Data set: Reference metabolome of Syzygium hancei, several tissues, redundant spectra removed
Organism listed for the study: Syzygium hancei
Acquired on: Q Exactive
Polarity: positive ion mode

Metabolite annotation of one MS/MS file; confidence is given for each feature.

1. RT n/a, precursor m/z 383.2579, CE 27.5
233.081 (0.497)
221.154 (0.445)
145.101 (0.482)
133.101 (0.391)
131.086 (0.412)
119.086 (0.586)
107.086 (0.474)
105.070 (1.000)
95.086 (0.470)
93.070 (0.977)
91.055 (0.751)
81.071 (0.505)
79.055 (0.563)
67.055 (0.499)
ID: Likely formula C25H34O3 ([M+H]+, ion C25H35O3+). Estimated probability 0.72.
Peak formulas, by exact mass: 67.055: C5H7+; 79.055: C6H7+; 81.071: C6H9+; 91.055: C7H7+; 93.070: C7H9+; 95.086: C7H11+; 105.070: C8H9+; 107.086: C8H11+; 119.086: C9H11+; 131.086: C10H11+; 133.101: C10H13+; 145.101: C11H13+; 221.154: C14H21O2+ loss of C11H14O
Chance of each structure for C25H34O3 [M+H]+: 5,6-epoxy-3-hydroxy-5,6-dihydro-12'-apo-beta-caroten-12'-al, CC(C=O)=CC=CC=C(C)C=CC=C(C)C=CC12OC1(C)CC(O)CC2(C)C: 0.25; CC(C=O)=CC=CC=C(C)C=CC=C(C)C=C=C1C(C)(C)CC(O)CC1(C)O: 0.04; CC(C=CC=C(C)C=CC1=C(C)C(=O)C(O)CC1(C)C)=CC=CC=C(C)CO (in silico): 0.03; other: 0.68

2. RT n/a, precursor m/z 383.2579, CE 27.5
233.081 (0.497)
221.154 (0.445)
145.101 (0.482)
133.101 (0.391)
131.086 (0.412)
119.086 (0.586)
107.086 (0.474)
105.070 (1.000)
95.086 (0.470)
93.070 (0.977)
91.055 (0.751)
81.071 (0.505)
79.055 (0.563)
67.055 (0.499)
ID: Likely formula C25H34O3 ([M+H]+, ion C25H35O3+). Estimated probability 0.72.
Peak formulas, by exact mass: 67.055: C5H7+; 79.055: C6H7+; 81.071: C6H9+; 91.055: C7H7+; 93.070: C7H9+; 95.086: C7H11+; 105.070: C8H9+; 107.086: C8H11+; 119.086: C9H11+; 131.086: C10H11+; 133.101: C10H13+; 145.101: C11H13+; 221.154: C14H21O2+ loss of C11H14O
Chance of each structure for C25H34O3 [M+H]+: 5,6-epoxy-3-hydroxy-5,6-dihydro-12'-apo-beta-caroten-12'-al, CC(C=O)=CC=CC=C(C)C=CC=C(C)C=CC12OC1(C)CC(O)CC2(C)C: 0.25; CC(C=O)=CC=CC=C(C)C=CC=C(C)C=C=C1C(C)(C)CC(O)CC1(C)O: 0.04; CC(C=CC=C(C)C=CC1=C(C)C(=O)C(O)CC1(C)C)=CC=CC=C(C)CO (in silico): 0.03; other: 0.68

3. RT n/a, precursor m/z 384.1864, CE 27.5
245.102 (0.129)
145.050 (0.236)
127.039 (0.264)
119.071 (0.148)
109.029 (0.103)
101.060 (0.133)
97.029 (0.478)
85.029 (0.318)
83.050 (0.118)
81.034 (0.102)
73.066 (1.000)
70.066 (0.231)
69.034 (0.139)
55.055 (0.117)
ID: Ion formula C15H30NO10+; adduct and structure open. Estimated probability 0.99.
Peak formulas, by exact mass: 55.055: C4H7+; 69.034: C4H5O+; 73.066: C4H9O+; 81.034: C5H5O+; 83.050: C5H7O+; 85.029: C4H5O2+; 97.029: C5H5O2+; 101.060: C5H9O2+; 109.029: C6H5O2+; 119.071: C5H11O3+; 127.039: C6H7O3+; 145.050: C6H9O4+

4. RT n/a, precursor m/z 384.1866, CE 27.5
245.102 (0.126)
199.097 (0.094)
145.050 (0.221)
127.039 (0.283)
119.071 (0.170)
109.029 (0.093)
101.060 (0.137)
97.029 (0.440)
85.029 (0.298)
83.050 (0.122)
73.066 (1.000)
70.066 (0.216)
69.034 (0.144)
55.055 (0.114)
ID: Ion formula C15H30NO10+; adduct and structure open. Estimated probability 0.99.
Peak formulas, by exact mass: 55.055: C4H7+; 69.034: C4H5O+; 73.066: C4H9O+; 83.050: C5H7O+; 85.029: C4H5O2+; 97.029: C5H5O2+; 101.060: C5H9O2+; 109.029: C6H5O2+; 119.071: C5H11O3+; 127.039: C6H7O3+; 145.050: C6H9O4+; 199.097: C10H15O4+ loss of C5H15NO6

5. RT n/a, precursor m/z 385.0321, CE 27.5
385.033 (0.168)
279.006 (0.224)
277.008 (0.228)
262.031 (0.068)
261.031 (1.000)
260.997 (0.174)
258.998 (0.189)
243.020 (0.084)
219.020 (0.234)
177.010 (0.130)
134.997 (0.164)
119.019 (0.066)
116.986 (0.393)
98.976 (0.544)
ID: No confident match or formula.

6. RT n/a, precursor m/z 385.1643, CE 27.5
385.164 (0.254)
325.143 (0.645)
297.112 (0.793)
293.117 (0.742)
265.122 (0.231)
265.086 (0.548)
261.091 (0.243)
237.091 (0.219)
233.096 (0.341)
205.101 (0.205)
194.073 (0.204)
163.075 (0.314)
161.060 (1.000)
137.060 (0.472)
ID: Ion formula C22H25O6+; adduct and structure open. Estimated probability 0.99.
Peak formulas, by exact mass: 137.060: C8H9O2+; 161.060: C10H9O2+; 163.075: C10H11O2+; 194.073: C14H10O+•; 205.101: C16H13+ loss of C6H12O6; 233.096: C17H13O+ loss of C5H12O5; 237.091: C16H13O2+ loss of C6H12O4; 265.086: C17H13O3+ loss of C5H12O3; 265.122: C18H17O2+ loss of C4H8O4; 293.117: C19H17O3+ loss of C3H8O3; 297.112: C18H17O4+ loss of C4H8O2; 325.143: C20H21O4+ loss of C2H4O2; 385.164: precursor

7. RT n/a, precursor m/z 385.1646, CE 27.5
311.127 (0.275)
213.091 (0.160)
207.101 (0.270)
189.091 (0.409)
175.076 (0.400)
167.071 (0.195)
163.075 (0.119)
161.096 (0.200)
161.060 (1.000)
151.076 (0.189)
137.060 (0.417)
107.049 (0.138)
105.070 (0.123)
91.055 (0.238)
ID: Ion formula C22H25O6+; adduct and structure open. Estimated probability 0.99.
Peak formulas, by exact mass: 91.055: C7H7+; 105.070: C8H9+; 107.049: C7H7O+; 137.060: C8H9O2+; 151.076: C9H11O2+; 161.060: C10H9O2+; 161.096: C11H13O+; 163.075: C10H11O2+; 167.071: C9H11O3+; 175.076: C11H11O2+; 189.091: C12H13O2+ loss of C10H12O4; 207.101: C12H15O3+ loss of C10H10O3; 213.091: C14H13O2+ loss of C8H12O4; 311.127: C19H19O4+ loss of C3H6O2

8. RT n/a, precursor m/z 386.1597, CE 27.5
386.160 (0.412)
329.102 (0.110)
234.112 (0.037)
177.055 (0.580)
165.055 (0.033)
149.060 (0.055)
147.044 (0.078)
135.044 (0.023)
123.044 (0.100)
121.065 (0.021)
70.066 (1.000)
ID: Not annotated.

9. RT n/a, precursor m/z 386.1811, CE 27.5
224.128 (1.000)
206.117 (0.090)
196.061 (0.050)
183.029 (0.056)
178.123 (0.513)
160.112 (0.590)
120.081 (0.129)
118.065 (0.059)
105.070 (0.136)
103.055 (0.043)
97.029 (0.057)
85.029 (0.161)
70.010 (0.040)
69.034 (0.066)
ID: Likely formula C18H27NO8 ([M+H]+, ion C18H28NO8+). Class: Carboxylic acids and derivatives. Estimated probability 0.99.
Peak formulas, by exact mass: 69.034: C4H5O+; 85.029: C4H5O2+; 97.029: C5H5O2+; 103.055: C8H7+; 105.070: C8H9+; 118.065: C8H8N+; 120.081: C8H10N+; 160.112: C11H14N+; 178.123: C11H16NO+; 183.029: C8H7O5+; 196.061: C9H10NO4+ loss of C9H18O4; 206.117: C12H16NO2+ loss of C6H12O6; 224.128: C12H18NO3+ loss of C6H10O5
Chance of each structure for C18H27NO8 [M+H]+: CC(CNC(Cc1ccccc1)C(=O)O)OC1OC(CO)C(O)C(O)C1O (in silico): 0.21; other: 0.79

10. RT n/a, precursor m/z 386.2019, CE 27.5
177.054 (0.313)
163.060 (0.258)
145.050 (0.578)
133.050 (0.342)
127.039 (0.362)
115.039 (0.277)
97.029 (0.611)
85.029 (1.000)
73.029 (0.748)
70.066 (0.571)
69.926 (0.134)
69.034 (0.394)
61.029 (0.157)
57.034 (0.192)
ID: Ion formula C15H32NO10+; adduct and structure open. Estimated probability 1.00.
Peak formulas, by exact mass: 57.034: C3H5O+; 61.029: C2H5O2+; 69.034: C4H5O+; 73.029: C3H5O2+; 85.029: C4H5O2+; 97.029: C5H5O2+; 115.039: C5H7O3+; 127.039: C6H7O3+; 133.050: C5H9O4+; 145.050: C6H9O4+; 163.060: C6H11O5+; 177.054: C10H9O3+

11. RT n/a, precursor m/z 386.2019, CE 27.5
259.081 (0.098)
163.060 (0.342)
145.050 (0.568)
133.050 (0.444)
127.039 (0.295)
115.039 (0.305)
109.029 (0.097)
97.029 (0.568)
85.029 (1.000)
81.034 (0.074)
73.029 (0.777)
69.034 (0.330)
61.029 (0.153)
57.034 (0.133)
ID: Likely formula C15H28O10 ([M+NH4]+, ion C15H32NO10+). Estimated probability 0.96.
Peak formulas, by exact mass: 57.034: C3H5O+; 61.029: C2H5O2+; 69.034: C4H5O+; 73.029: C3H5O2+; 81.034: C5H5O+; 85.029: C4H5O2+; 97.029: C5H5O2+; 109.029: C6H5O2+; 115.039: C5H7O3+; 127.039: C6H7O3+; 133.050: C5H9O4+; 145.050: C6H9O4+; 163.060: C6H11O5+
Chance of each structure for C15H28O10 [M+NH4]+: CCCCOC1OC(COC2OCC(O)C(O)C2O)C(O)C(O)C1O (in silico): 0.07; CCC(C)OC1OC(COC2OCC(O)C(O)C2O)C(O)C(O)C1O (in silico): 0.05; CC(C)COC1OC(COC2OCC(O)C(O)C2O)C(O)C(O)C1O (in silico): 0.04; other: 0.84

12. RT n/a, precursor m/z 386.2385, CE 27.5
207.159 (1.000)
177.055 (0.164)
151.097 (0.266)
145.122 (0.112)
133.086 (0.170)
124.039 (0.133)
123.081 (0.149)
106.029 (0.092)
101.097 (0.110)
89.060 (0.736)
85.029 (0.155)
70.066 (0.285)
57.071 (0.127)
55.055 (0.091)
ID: Ion formula C16H36NO9+; adduct and structure open. Class: Organooxygen compounds. Estimated probability 1.00.
Peak formulas, by exact mass: 55.055: C4H7+; 57.071: C4H9+; 85.029: C4H5O2+; 89.060: C4H9O2+; 101.097: C6H13O+; 123.081: C8H11O+; 133.086: C6H13O3+; 145.122: C8H17O2+; 151.097: C6H15O4+; 177.055: C10H9O3+; 207.159: C10H23O4+ loss of C6H13NO5

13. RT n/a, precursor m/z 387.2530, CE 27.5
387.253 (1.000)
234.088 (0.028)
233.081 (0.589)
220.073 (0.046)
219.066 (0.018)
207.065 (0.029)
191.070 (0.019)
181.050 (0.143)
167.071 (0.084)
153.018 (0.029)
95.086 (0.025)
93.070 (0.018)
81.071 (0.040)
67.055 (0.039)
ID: Likely formula C24H34O4 ([M+H]+, ion C24H35O4+). Estimated probability 0.92.
Peak formulas, by exact mass: 67.055: C5H7+; 81.071: C6H9+; 95.086: C7H11+; 153.018: C7H5O4+; 167.071: C9H11O3+; 181.050: C9H9O4+; 207.065: C11H11O4+ loss of C13H24; 233.081: C13H13O4+ loss of C11H22; 387.253: precursor
Chance of each structure for C24H34O4 [M+H]+: CCCCC=CCCCCCCCc1cc(=O)c2c(O)c(C)c(O)c(C)c2o1 (in silico): 0.22; other: 0.78

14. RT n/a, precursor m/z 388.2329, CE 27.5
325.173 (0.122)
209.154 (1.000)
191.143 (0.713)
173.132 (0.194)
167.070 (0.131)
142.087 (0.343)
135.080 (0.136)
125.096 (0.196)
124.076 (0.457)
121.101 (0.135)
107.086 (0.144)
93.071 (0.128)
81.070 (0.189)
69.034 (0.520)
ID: Ion formula C19H34NO7+; adduct and structure open. Estimated probability 1.00.
Peak formulas, by exact mass: 69.034: C4H5O+; 81.070: C6H9+; 93.071: C7H9+; 107.086: C8H11+; 121.101: C9H13+; 125.096: C8H13O+; 135.080: C9H11O+; 167.070: C9H11O3+; 173.132: C13H17+; 191.143: C13H19O+ loss of C6H15NO6; 209.154: C13H21O2+ loss of C6H13NO5

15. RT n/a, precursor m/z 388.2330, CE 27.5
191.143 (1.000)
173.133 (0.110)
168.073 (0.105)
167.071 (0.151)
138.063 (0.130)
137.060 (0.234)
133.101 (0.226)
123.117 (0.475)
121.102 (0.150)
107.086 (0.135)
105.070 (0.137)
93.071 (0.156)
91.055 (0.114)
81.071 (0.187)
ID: Likely formula C19H30O7 ([M+NH4]+, ion C19H34NO7+). Estimated probability 0.96.
Peak formulas, by exact mass: 81.071: C6H9+; 91.055: C7H7+; 93.071: C7H9+; 105.070: C8H9+; 107.086: C8H11+; 121.102: C9H13+; 123.117: C9H15+; 133.101: C10H13+; 137.060: C8H9O2+; 167.071: C9H11O3+; 173.133: C13H17+; 191.143: C13H19O+ loss of C6H15NO6

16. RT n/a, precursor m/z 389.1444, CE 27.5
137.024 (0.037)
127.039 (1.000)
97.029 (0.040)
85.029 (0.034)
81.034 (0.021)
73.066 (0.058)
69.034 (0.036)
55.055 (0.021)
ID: Likely formula C17H24O10 ([M+H]+, ion C17H25O10+). Class: Saccharolipids. Estimated probability 0.97.
Peak formulas, by exact mass: 73.066: C4H9O+; 97.029: C5H5O2+; 127.039: C6H7O3+

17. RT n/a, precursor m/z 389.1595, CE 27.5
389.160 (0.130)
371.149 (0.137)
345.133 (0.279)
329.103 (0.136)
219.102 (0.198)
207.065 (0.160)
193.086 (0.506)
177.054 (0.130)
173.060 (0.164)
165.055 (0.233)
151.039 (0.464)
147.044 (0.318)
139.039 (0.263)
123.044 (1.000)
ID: Likely formula C21H24O7 ([M+H]+, ion C21H25O7+). Estimated probability 0.74.
Peak formulas, by exact mass: 123.044: C7H7O2+; 139.039: C7H7O3+; 147.044: C9H7O2+; 151.039: C8H7O3+; 165.055: C9H9O3+; 173.060: C11H9O2+; 177.054: C10H9O3+; 193.086: C11H13O3+ loss of C10H12O4; 207.065: C11H11O4+ loss of C10H14O3; 219.102: C13H15O3+ loss of C8H10O4; 329.103: C18H17O6+ loss of C3H8O; 345.133: C19H21O6+ loss of C2H4O; 371.149: C21H23O6+ loss of H2O; 389.160: precursor

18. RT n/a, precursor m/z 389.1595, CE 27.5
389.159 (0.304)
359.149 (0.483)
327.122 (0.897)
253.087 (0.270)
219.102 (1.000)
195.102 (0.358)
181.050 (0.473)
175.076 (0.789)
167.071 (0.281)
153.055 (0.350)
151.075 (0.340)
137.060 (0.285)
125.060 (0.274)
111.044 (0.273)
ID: Ion formula C21H25O7+; adduct and structure open. Estimated probability 0.99.
Peak formulas, by exact mass: 111.044: C6H7O2+; 125.060: C7H9O2+; 137.060: C8H9O2+; 151.075: C9H11O2+; 153.055: C8H9O3+; 167.071: C9H11O3+; 175.076: C11H11O2+; 181.050: C9H9O4+; 195.102: C11H15O3+ loss of C10H10O4; 219.102: C13H15O3+ loss of C8H10O4; 253.087: C16H13O3+ loss of C5H12O4; 359.149: C20H23O6+ loss of CH2O; 389.159: precursor

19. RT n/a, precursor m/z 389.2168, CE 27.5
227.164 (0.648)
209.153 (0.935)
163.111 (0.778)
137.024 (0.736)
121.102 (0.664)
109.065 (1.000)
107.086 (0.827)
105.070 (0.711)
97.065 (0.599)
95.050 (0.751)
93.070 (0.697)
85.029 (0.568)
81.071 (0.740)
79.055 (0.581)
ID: Likely formula C19H32O8 ([M+H]+, ion C19H33O8+). Estimated probability 0.91.
Peak formulas, by exact mass: 79.055: C6H7+; 81.071: C6H9+; 85.029: C4H5O2+; 93.070: C7H9+; 95.050: C6H7O+; 97.065: C6H9O+; 105.070: C8H9+; 107.086: C8H11+; 109.065: C7H9O+; 121.102: C9H13+; 137.024: C7H5O3+; 163.111: C11H15O+; 209.153: C13H21O2+ loss of C6H12O6; 227.164: C13H23O3+ loss of C6H10O5

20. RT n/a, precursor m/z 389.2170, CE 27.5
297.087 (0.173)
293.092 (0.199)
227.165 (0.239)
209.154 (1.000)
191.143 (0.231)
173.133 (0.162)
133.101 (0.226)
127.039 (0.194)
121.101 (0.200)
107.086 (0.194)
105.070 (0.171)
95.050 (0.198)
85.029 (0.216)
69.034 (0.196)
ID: Likely formula C19H32O8 ([M+H]+, ion C19H33O8+). Estimated probability 0.94.
Peak formulas, by exact mass: 69.034: C4H5O+; 85.029: C4H5O2+; 95.050: C6H7O+; 105.070: C8H9+; 107.086: C8H11+; 121.101: C9H13+; 127.039: C6H7O3+; 133.101: C10H13+; 173.133: C13H17+; 191.143: C13H19O+ loss of C6H14O7; 209.154: C13H21O2+ loss of C6H12O6; 227.165: C13H23O3+ loss of C6H10O5

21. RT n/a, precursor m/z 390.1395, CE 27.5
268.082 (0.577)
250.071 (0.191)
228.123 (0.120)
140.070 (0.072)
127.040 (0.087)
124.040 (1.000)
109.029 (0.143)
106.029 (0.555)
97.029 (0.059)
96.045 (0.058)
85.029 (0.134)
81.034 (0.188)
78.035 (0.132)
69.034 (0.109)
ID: Likely formula C16H23NO10 ([M+H]+, ion C16H24NO10+). Estimated probability 0.97.
Peak formulas, by exact mass: 69.034: C4H5O+; 78.035: C5H4N+; 81.034: C5H5O+; 85.029: C4H5O2+; 96.045: C5H6NO+; 97.029: C5H5O2+; 106.029: C6H4NO+; 109.029: C6H5O2+; 124.040: C6H6NO2+; 127.040: C6H7O3+; 140.070: C7H10NO2+; 228.123: C11H18NO4+ loss of C5H6O6; 268.082: C12H14NO6+ loss of C4H10O4
Chance of each structure for C16H23NO10 [M+H]+: O=C(OCC1OC(OCC(O)C(O)CO)C(O)C(O)C1O)c1cccnc1 (in silico): 0.22; other: 0.78

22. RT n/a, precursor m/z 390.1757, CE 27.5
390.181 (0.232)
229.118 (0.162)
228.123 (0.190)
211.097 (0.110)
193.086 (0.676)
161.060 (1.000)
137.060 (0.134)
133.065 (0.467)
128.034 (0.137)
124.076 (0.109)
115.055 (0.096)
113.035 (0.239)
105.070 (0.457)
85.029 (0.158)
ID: Formula C17H24O9, ion [M+NH4]+. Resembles Syringin (COc1cc(C=CCO)cc(OC)c1OC1OC(CO)C(O)C(O)C1O) but not peak for peak; possibly an isomer. Class: Organooxygen compounds.
Peak formulas, by exact mass: 85.029: C4H5O2+; 105.070: C8H9+; 115.055: C9H7+; 133.065: C9H9O+; 137.060: C8H9O2+; 161.060: C10H9O2+; 193.086: C11H13O3+ loss of C6H15NO6; 211.097: C11H15O4+ loss of C6H13NO5

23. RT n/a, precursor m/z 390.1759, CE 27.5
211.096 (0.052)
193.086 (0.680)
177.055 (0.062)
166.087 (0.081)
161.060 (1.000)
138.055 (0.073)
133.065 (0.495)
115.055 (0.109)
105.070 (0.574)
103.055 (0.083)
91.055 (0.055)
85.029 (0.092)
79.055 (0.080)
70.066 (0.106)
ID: Ion formula C17H28NO9+; adduct and structure open. Estimated probability 1.00.
Peak formulas, by exact mass: 79.055: C6H7+; 85.029: C4H5O2+; 91.055: C7H7+; 103.055: C8H7+; 105.070: C8H9+; 115.055: C9H7+; 133.065: C9H9O+; 161.060: C10H9O2+; 166.087: C9H12NO2+; 177.055: C10H9O3+; 193.086: C11H13O3+ loss of C6H15NO6; 211.096: C11H15O4+ loss of C6H13NO5

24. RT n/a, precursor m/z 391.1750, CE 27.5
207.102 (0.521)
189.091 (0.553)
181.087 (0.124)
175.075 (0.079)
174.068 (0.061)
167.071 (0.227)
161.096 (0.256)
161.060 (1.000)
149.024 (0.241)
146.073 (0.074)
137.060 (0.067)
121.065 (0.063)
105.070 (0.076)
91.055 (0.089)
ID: Likely formula C21H26O7 ([M+H]+, ion C21H27O7+). Estimated probability 0.81.
Peak formulas, by exact mass: 91.055: C7H7+; 105.070: C8H9+; 121.065: C8H9O+; 137.060: C8H9O2+; 149.024: C8H5O3+; 161.060: C10H9O2+; 161.096: C11H13O+; 167.071: C9H11O3+; 175.075: C11H11O2+; 181.087: C10H13O3+; 189.091: C12H13O2+; 207.102: C12H15O3+ loss of C9H12O4

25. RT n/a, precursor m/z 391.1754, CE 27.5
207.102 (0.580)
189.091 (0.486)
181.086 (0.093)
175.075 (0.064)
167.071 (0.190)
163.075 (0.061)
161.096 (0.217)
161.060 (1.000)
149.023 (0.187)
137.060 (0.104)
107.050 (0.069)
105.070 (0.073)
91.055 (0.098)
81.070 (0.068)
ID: Likely formula C21H26O7 ([M+H]+, ion C21H27O7+). Estimated probability 0.81.
Peak formulas, by exact mass: 81.070: C6H9+; 91.055: C7H7+; 105.070: C8H9+; 107.050: C7H7O+; 137.060: C8H9O2+; 149.023: C8H5O3+; 161.060: C10H9O2+; 161.096: C11H13O+; 163.075: C10H11O2+; 167.071: C9H11O3+; 175.075: C11H11O2+; 181.086: C10H13O3+; 189.091: C12H13O2+; 207.102: C12H15O3+ loss of C9H12O4

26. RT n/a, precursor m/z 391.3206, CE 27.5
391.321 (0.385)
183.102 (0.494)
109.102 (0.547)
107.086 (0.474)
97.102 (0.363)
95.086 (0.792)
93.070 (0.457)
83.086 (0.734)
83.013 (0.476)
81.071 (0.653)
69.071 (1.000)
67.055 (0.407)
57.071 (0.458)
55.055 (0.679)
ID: Ion formula C25H43O3+; adduct and structure open. Estimated probability 0.95.
Peak formulas, by exact mass: 55.055: C4H7+; 57.071: C4H9+; 67.055: C5H7+; 69.071: C5H9+; 81.071: C6H9+; 83.013: C4H3O2+; 83.086: C6H11+; 93.070: C7H9+; 95.086: C7H11+; 97.102: C7H13+; 107.086: C8H11+; 109.102: C8H13+; 183.102: C10H15O3+; 391.321: precursor

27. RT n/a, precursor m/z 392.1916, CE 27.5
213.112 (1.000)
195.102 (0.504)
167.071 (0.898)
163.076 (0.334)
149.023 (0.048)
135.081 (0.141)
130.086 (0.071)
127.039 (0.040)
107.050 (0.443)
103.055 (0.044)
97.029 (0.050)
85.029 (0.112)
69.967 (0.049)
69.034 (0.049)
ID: Ion formula C17H30NO9+; adduct and structure open. Class: Organooxygen compounds. Estimated probability 1.00.
Peak formulas, by exact mass: 69.034: C4H5O+; 85.029: C4H5O2+; 97.029: C5H5O2+; 103.055: C8H7+; 107.050: C7H7O+; 127.039: C6H7O3+; 135.081: C9H11O+; 149.023: C8H5O3+; 163.076: C10H11O2+; 167.071: C9H11O3+; 195.102: C11H15O3+ loss of C6H15NO6; 213.112: C11H17O4+ loss of C6H13NO5

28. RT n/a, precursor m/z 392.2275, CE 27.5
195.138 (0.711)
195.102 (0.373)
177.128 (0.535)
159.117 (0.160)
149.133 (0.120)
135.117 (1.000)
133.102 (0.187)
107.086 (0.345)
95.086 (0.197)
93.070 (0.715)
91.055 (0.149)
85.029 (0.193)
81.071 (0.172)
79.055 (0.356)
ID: Tentative: 2-[2-[(Z)-pent-2-enyl]-3-[3,4,5-trihydroxy-6-(hydroxymethyl)oxan-2-yl]oxycyclopentyl]acetic acid (C18H30O8, [M+NH4]+), CCC=CCC1C(CC(=O)O)CCC1OC1OC(CO)C(O)C(O)C1O, or a close isomer. Belongs to Lipids and lipid-like molecules > Fatty Acyls.
Peak formulas, by exact mass: 79.055: C6H7+; 81.071: C6H9+; 85.029: C4H5O2+; 91.055: C7H7+; 93.070: C7H9+; 95.086: C7H11+; 107.086: C8H11+; 133.102: C10H13+; 135.117: C10H15+; 149.133: C11H17+; 159.117: C12H15+; 177.128: C12H17O+; 195.138: C12H19O2+ loss of C6H15NO6

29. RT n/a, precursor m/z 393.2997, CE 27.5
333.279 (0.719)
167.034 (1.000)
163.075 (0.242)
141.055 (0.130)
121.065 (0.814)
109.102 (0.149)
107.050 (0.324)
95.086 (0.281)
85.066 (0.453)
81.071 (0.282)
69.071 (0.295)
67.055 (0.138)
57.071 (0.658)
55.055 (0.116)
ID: Ion formula C24H41O4+; adduct and structure open. Estimated probability 0.98.
Peak formulas, by exact mass: 55.055: C4H7+; 57.071: C4H9+; 67.055: C5H7+; 69.071: C5H9+; 81.071: C6H9+; 85.066: C5H9O+; 95.086: C7H11+; 107.050: C7H7O+; 109.102: C8H13+; 121.065: C8H9O+; 141.055: C7H9O3+; 163.075: C10H11O2+; 167.034: C8H7O4+; 333.279: C22H37O2+ loss of C2H4O2

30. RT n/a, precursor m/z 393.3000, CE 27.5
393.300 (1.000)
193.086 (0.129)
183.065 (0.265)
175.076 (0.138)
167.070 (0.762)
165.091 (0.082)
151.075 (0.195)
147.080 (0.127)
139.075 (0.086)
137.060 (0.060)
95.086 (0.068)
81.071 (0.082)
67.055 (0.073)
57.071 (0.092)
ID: Likely formula C24H40O4 ([M+H]+, ion C24H41O4+). Class: Organooxygen compounds. Estimated probability 0.95.
Peak formulas, by exact mass: 57.071: C4H9+; 67.055: C5H7+; 81.071: C6H9+; 95.086: C7H11+; 137.060: C8H9O2+; 139.075: C8H11O2+; 147.080: C10H11O+; 151.075: C9H11O2+; 165.091: C10H13O2+; 167.070: C9H11O3+; 175.076: C11H11O2+; 183.065: C9H11O4+; 193.086: C11H13O3+; 393.300: precursor
Chance of each structure for C24H40O4 [M+H]+: CCCCCCCCCCCCCCCC(=O)c1c(O)c(C)c(O)c(C)c1O (in silico): 0.19; 1-(2,4-dihydroxy-6-methoxy-3-methylphenyl)hexadecan-1-one, CCCCCCCCCCCCCCCC(=O)c1c(OC)cc(O)c(C)c1O: 0.11; 1-(4,6-dihydroxy-2-methoxy-3-methylphenyl)hexadecan-1-one, CCCCCCCCCCCCCCCC(=O)c1c(O)cc(O)c(C)c1OC: 0.05; other: 0.65

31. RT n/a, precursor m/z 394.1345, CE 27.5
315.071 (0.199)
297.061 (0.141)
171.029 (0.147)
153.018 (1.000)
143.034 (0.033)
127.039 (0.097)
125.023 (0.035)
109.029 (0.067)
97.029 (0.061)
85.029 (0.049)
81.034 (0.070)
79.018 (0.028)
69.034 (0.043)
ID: Ion formula C15H24NO11+; adduct and structure open. Class: Benzene and substituted derivatives. Estimated probability 1.00.
Peak formulas, by exact mass: 69.034: C4H5O+; 81.034: C5H5O+; 85.029: C4H5O2+; 97.029: C5H5O2+; 109.029: C6H5O2+; 127.039: C6H7O3+; 153.018: C7H5O4+; 171.029: C7H7O5+; 297.061: C13H13O8+ loss of C2H11NO3; 315.071: C13H15O9+ loss of C2H9NO2

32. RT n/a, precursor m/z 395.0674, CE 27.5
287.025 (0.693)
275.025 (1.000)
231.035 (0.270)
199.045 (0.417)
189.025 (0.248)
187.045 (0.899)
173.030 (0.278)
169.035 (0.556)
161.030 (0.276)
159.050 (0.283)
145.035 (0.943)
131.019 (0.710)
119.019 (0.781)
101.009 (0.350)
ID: No annotation.

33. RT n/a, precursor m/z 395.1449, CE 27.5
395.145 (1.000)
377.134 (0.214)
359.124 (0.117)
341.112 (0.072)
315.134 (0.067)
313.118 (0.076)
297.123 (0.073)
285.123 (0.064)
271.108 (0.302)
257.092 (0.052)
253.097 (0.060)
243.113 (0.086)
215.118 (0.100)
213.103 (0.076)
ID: Likely formula C18H22N2O8 ([M+H]+, ion C18H23N2O8+). Estimated probability 0.93.
Peak formulas, by exact mass: 213.103: C13H13N2O+ loss of C5H10O7; 215.118: C13H15N2O+ loss of C5H8O7; 243.113: C14H15N2O2+ loss of C4H8O6; 253.097: C15H13N2O2+ loss of C3H10O6; 257.092: C14H13N2O3+ loss of C4H10O5; 271.108: C15H15N2O3+ loss of C3H8O5; 285.123: C16H17N2O3+ loss of C2H6O5; 297.123: C17H17N2O3+ loss of CH6O5; 313.118: C17H17N2O4+ loss of CH6O4; 315.134: C17H19N2O4+ loss of CH4O4; 341.112: C15H19NO8+•; 359.124: C18H19N2O6+ loss of 2 H2O; 377.134: C18H21N2O7+ loss of H2O; 395.145: precursor
